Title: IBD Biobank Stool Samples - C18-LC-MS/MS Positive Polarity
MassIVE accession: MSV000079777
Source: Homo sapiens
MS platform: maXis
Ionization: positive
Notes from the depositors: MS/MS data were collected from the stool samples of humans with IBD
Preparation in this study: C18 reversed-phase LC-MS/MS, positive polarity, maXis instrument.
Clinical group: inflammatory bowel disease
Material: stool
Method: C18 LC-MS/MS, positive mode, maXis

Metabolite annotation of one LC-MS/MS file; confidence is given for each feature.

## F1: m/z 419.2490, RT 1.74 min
big peaks (> 30 %)	116.070 [C5H10NO2+] 132.102 [C6H14NO2+] 143.082 [C6H11N2O2+] 159.112 [C7H15N2O2+] 161.091 [C6H13N2O3+] 169.095 187.104 187.142 189.086 [C7H13N2O4+] 215.138 [C10H19N2O3+] 233.149 [C10H21N2O4+ (C8H14N2O3 lost)] 270.146 284.163
mid-size peaks (10–30 %)	141.100 169.134 [C9H17N2O+] 171.077 [C7H11N2O3+] 172.099 [C11H12N2+•] 186.126 [C13H16N+] 188.147 211.143 [C11H19N2O2+] 216.136 219.139 224.094 [C14H12N2O+•] 234.149 238.155 [C12H20N3O2+ (C6H15NO5 lost)] 285.157 [C17H21N2O2+ (CH14N2O5 lost)] 302.171 [C13H24N3O5+ (C5H11NO2 lost)] 326.175
Interpretation: Likely formula C18H34N4O7 ([M+H]+, ion C18H35N4O7+).
Candidates for C18H34N4O7 [M+H]+, with the chance of each: CC(C)CC(NC(=O)C(NC(=O)C(CO)NC(=O)C(N)C(C)C)C(C)O)C(=O)O (in silico), p=7%; CCC(C)C(NC(=O)C(NC(=O)C(CO)NC(=O)C(N)C(C)C)C(C)O)C(=O)O (in silico), p=6%; something else, p=87%

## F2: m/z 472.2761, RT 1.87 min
big peaks (> 30 %)	187.107 [C8H15N2O3+]
mid-size peaks (10–30 %)	157.133 [C8H17N2O+] 185.128 [C9H17N2O2+] 188.111
small peaks (≤ 10 %)	127.087 139.085 153.102 [C8H13N2O+] 155.082 158.135 171.112 [C8H15N2O2+] 173.090 181.097 [C9H13N2O2+] 186.130 189.114 199.107 [C9H15N2O3+] 209.092 [C10H13N2O3+] 224.138 240.169 242.150 244.129 252.135 268.163 270.144 [C12H20N3O4+] 286.175 [C13H24N3O4+ (C8H14N2O3 lost)] 288.156 289.157 341.180 [C15H25N4O5+ (C6H13NO2 lost)] 454.265
Interpretation: Likely formula C21H37N5O7 ([M+H]+, ion C21H38N5O7+). Class: Polypeptides.
Candidates for C21H37N5O7 [M+H]+, with the chance of each: CC(C)CC(N)C(=O)NC(C)C(=O)NC(C(=O)N1CCCC1C(=O)NC(C)C(=O)O)C(C)O (in silico), p=8%; CCC(C)C(N)C(=O)NC(C)C(=O)NC(C(=O)N1CCCC1C(=O)NC(C)C(=O)O)C(C)O (in silico), p=3%; something else, p=89%

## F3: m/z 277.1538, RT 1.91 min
big peaks (> 30 %)	144.080 [C10H10N+ (C5H11NO3 lost)] 146.059 [C9H8NO+ (C6H13NO2 lost)] 188.070 [C11H10NO2+ (C4H11NO lost)]
mid-size peaks (10–30 %)	118.065 [C8H8N+ (C7H13NO3 lost)] 130.064 [C9H8N+ (C6H13NO3 lost)] 132.081 [C9H10N+ (C6H11NO3 lost)] 149.022 [C8H5O3+ (C7H16N2 lost)] 159.091 [C10H11N2+ (C5H10O3 lost)] 170.062 189.074
small peaks (≤ 10 %)	66.964 68.073 110.068 121.026 139.836 143.071 [C7H11O3+ (C8H10N2 lost)] 145.088 147.063 155.971 186.929 188.967 189.038 193.974 200.928 201.050 205.100 225.084 266.126
Interpretation: Likely formula C15H20N2O3 ([M+H]+, ion C15H21N2O3+).

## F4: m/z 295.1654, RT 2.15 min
big peaks (> 30 %)	136.076 [C8H10NO+ (C7H13NO3 lost)]
mid-size peaks (10–30 %)	119.049 [C8H7O+ (C7H16N2O3 lost)] 137.078
small peaks (≤ 10 %)	91.054 [C7H7+] 92.056 107.051 109.064 110.023 110.073 118.065 120.051 121.064 [C8H9O+ (C7H14N2O3 lost)] 130.065 132.103 137.111 147.042 158.099 159.094 166.098 176.103 190.122 272.182 295.161 [C15H23N2O4+ (precursor)]
Interpretation: [M+H]+ of H-Tyr-Leu-OH (C15H22N2O4); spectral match. CC(C)CC(NC(=O)C(N)Cc1ccc(O)cc1)C(=O)O Could also be H-Tyr-Ile-OH (CCC(C)C(NC(=O)C(N)Cc1ccc(O)cc1)C(=O)O). Class: Carboxylic acids and derivatives.

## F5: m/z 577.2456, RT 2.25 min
big peaks (> 30 %)	159.056 159.092 187.083 203.076 [C9H11F2NO2+•] 216.070 221.084 244.060 260.090 357.131 373.160
mid-size peaks (10–30 %)	120.049 171.090 [C11H11N2+] 185.068 188.086 242.082 272.126 300.152 357.166 391.168 458.203 [C30H28F2O2+•]
small peaks (≤ 10 %)	131.064 160.095 185.140 226.051 245.063 261.095 278.097 559.235 [C33H33F2N2O4+ (H2O lost)]
Interpretation: C33H35F2N2O5+ fits the precursor and fragments; [M+H]+ of C33H34F2N2O5. Structure not assigned.

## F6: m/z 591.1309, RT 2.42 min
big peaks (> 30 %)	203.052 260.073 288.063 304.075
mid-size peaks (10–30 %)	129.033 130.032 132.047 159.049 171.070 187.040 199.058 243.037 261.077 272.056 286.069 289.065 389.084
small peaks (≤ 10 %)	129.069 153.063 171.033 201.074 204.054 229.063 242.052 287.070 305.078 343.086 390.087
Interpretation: Not annotated.

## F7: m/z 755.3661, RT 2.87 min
big peaks (> 30 %)	256.118 284.110 383.168 529.223
mid-size peaks (10–30 %)	246.119 285.113 384.170 530.224
small peaks (≤ 10 %)	125.057 147.061 [C10H8F+] 159.074 199.159 [C11H20FN2+] 227.152 [C7H20FN4O3+] 247.121 254.123 257.121 258.133 266.121 286.122 324.194 355.175 432.179 496.240 510.253 531.227 609.312 610.315 755.365 [C40H48FN8O6+ (precursor)]
Interpretation: Ion C40H48FN8O6+; neutral C40H47FN8O6, RDBE 21; structure open.

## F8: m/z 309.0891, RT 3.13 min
big peaks (> 30 %)	263.084 [C13H15N2O2S+ (CH2O2 lost)]
mid-size peaks (10–30 %)	206.084 207.091 [C14H11N2+ (H6O4S lost)] 264.087
small peaks (≤ 10 %)	151.056 180.083 [C10H14NS+ (C4H3NO4 lost)] 192.069 204.070 205.078 [C11H13N2S+ (C3H4O4 lost)] 208.079 217.076 218.078 221.073 232.067 233.069 234.079 235.088 [C12H15N2OS+ (C2H2O3 lost)] 236.074 245.073 265.089 281.094 [C13H17N2O3S+ (CO lost)] 282.095 291.079 309.090 [C14H17N2O4S+ (precursor)]
Interpretation: Formula C14H16N2O4S ([M+H]+), rings plus double bonds: 8. No structure assigned.

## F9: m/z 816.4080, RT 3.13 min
big peaks (> 30 %)	243.133 256.144 [C15H18N3O+] 260.161 284.140 412.200 543.294
mid-size peaks (10–30 %)	159.093 229.155 [C11H21N2O3+] 242.150 [C11H20N3O3+] 244.136 246.128 257.147 261.165 263.141 274.123 285.143 299.141 301.164 311.140 312.145 315.149 371.170 405.179 413.200 446.239 511.268 544.298 557.256
Interpretation: Likely formula C41H53N9O9 ([M+H]+, ion C41H54N9O9+). Class: Polypeptides.

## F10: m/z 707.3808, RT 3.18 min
big peaks (> 30 %)	120.074 185.121 227.164 [C13H23O3+] 263.129 332.182 368.142
mid-size peaks (10–30 %)	136.071 [C3H10N3O3+] 157.125 186.127 188.062 [C10H7FN3+] 197.125 199.173 205.089 217.119 233.155 [C12H22FO3+] 249.144 [C11H17N6O+] 264.130 287.162 299.150 318.178 333.187 340.245 369.154 381.126 384.172 417.267 445.257
small peaks (≤ 10 %)	269.098 [C17H14FO2+]
Interpretation: C40H48FN8O3+ fits the precursor and fragments; [M+H]+ of C40H47FN8O3. Structure not assigned.

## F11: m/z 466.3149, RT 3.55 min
big peaks (> 30 %)	209.131 [C16H17+] 227.142 [C16H19O+] 319.241 [C24H31+ (C2H13NO6 lost)] 337.251 [C24H33O+ (C2H11NO5 lost)] 412.283 [C26H38NO3+ (3 H2O lost)]
mid-size peaks (10–30 %)	158.080 [C7H12NO3+ (*C(C)CCC(O)=NCC(=O)O)] 159.116 [C12H15+] 199.147 [C15H19+] 211.146 [C16H19+] 213.162 [C16H21+] 225.162 [C17H21+] 227.178 [C17H23+] 320.243 338.254 413.286
small peaks (≤ 10 %)	145.100 [C11H13+] 147.115 [C11H15+] 157.100 [C12H13+] 161.131 [C12H17+] 171.115 [C13H15+] 185.131 [C14H17+] 223.145 229.157 [C16H21O+] 241.193 [C18H25+] 243.173 293.224 295.240 430.292
Interpretation: C26H43NO6, seen as [M+H]+. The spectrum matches glycocholic acid, CC(CCC(O)=NCC(=O)O)C1CCC2C3C(O)CC4CC(O)CCC4(C)C3CC(O)C12C (MSI level 2). Compound class: Lipids and lipid-like molecules > Steroids and steroid derivatives.

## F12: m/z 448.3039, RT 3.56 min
big peaks (> 30 %)	159.115 [C12H15+] 209.132 [C16H17+] 213.163 [C16H21+] 227.141 [C16H19O+] 227.178 [C17H23+] 319.238 337.250 [C24H33O+ (C2H9NO4 lost)] 338.253 412.282 [C26H38NO3+ (2 H2O lost)] 414.290
mid-size peaks (10–30 %)	119.083 138.090 [C8H12NO+] 143.082 147.116 [C11H15+] 158.080 [C7H12NO3+] 161.131 [C12H17+] 177.128 [C12H17O+] 185.131 [C14H17+] 187.148 [C14H19+] 199.146 [C15H19+] 201.162 [C15H21+] 211.145 215.178 [C16H23+] 229.154 241.189 295.241 [C22H31+ (C4H11NO5 lost)] 320.242 413.285
Interpretation: The ion is C26H42NO5+. Class: Steroids and steroid derivatives.
